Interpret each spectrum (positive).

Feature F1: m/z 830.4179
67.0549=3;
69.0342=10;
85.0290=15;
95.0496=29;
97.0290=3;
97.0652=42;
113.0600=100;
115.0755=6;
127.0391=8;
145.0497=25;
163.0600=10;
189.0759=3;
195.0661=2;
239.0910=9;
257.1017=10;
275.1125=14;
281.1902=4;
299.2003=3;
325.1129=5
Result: Level 3: related to the [M+NH4]+ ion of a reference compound, COC1CC(OC2CCC3(C)C(=CCC4C3CCC3(C)C(C5=CC(=O)OC5)CCC43O)C2)OC(C)C1OC1OC(COC2OC(CO)C(O)C(O)C2O)C(O)C(O)C1O, with -C2H4 (-28.0313 Da). (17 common, 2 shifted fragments) That gives C40H60O17 ([M+NH4]+). The link is tentative. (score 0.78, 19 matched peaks). RT = 347 s.
Annotated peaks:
  67.0549 C5H7+
  69.0342 C4H5O+
  85.0290 C4H5O2+
  95.0496 C6H7O+
  97.0290 C5H5O2+
  97.0652 C6H9O+
  113.0600 C6H9O2+
  127.0391 C6H7O3+
  145.0497 C6H9O4+
  163.0600 C6H11O5+
  189.0759 C8H13O5+
  239.0910 C12H15O5+
  257.1017 C12H17O6+
  275.1125 C12H19O7+
  325.1129 C12H21O10+

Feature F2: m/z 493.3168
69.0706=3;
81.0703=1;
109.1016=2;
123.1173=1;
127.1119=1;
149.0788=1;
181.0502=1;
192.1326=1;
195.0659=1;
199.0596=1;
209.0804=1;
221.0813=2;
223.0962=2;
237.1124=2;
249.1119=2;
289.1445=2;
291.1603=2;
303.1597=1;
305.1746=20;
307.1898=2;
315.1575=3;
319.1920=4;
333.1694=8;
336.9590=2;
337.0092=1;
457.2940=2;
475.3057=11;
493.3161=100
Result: Formula only (level 4): ion C28H45O7+; adduct uncertain. RT = 355 s.
Annotated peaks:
  69.0706 C5H9+
  81.0703 C6H9+
  109.1016 C8H13+
  123.1173 C9H15+
  127.1119 C8H15O+
  195.0659 C10H11O4+
  221.0813 C12H13O4+
  223.0962 C12H15O4+
  237.1124 C13H17O4+
  249.1119 C14H17O4+
  289.1445 C17H21O4+
  291.1603 C17H23O4+
  303.1597 C18H23O4+
  305.1746 C18H25O4+
  307.1898 C18H27O4+
  319.1920 C19H27O4+
  333.1694 C19H25O5+
  457.2940 C28H41O5+ (loss of 2 H2O)
  475.3057 C28H43O6+ (loss of H2O)
  493.3161 C28H45O7+ precursor

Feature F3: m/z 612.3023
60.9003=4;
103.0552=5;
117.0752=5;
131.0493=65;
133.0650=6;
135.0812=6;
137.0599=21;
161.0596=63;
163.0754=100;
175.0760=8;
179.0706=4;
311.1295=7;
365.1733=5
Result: Ion C30H46NO12+, likely [M+NH4]+ of C30H42O12; structure open. RT = 365 s.
Annotated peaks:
  103.0552 C8H7+
  131.0493 C9H7O+
  133.0650 C9H9O+
  135.0812 C9H11O+
  137.0599 C8H9O2+
  161.0596 C10H9O2+
  163.0754 C10H11O2+
  175.0760 C11H11O2+
  179.0706 C10H11O3+
  311.1295 C19H19O4+

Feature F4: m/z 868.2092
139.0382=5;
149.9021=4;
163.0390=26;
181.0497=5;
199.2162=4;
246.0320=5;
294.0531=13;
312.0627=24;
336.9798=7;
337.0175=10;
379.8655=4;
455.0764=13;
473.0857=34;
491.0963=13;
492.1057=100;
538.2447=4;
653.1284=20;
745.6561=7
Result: Unassigned. RT = 399 s

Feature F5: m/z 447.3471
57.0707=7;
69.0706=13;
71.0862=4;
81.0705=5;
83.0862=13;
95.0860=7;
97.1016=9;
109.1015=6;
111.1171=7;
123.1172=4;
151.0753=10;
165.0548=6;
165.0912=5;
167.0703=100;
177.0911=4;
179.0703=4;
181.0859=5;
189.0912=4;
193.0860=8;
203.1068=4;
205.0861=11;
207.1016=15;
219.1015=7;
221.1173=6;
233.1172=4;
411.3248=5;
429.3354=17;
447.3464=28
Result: The ion is C28H47O4+. RT = 491 s.
Annotated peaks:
  57.0707 C4H9+
  69.0706 C5H9+
  71.0862 C5H11+
  81.0705 C6H9+
  83.0862 C6H11+
  95.0860 C7H11+
  97.1016 C7H13+
  109.1015 C8H13+
  111.1171 C8H15+
  151.0753 C9H11O2+
  165.0548 C9H9O3+
  165.0912 C10H13O2+
  167.0703 C9H11O3+
  177.0911 C11H13O2+
  181.0859 C10H13O3+
  193.0860 C11H13O3+
  203.1068 C13H15O2+
  205.0861 C12H13O3+
  207.1016 C12H15O3+
  219.1015 C13H15O3+
  221.1173 C13H17O3+
  411.3248 C28H43O2+ (loss of 2 H2O)
  429.3354 C28H45O3+ (loss of H2O)
  447.3464 C28H47O4+ precursor

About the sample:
Source: Wollemia nobilis
Acquired on: Orbitrap Fusion
Setting: botanical garden, adult live plants
Material: leaf
Project: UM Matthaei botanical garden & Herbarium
Tags: Plant peptides
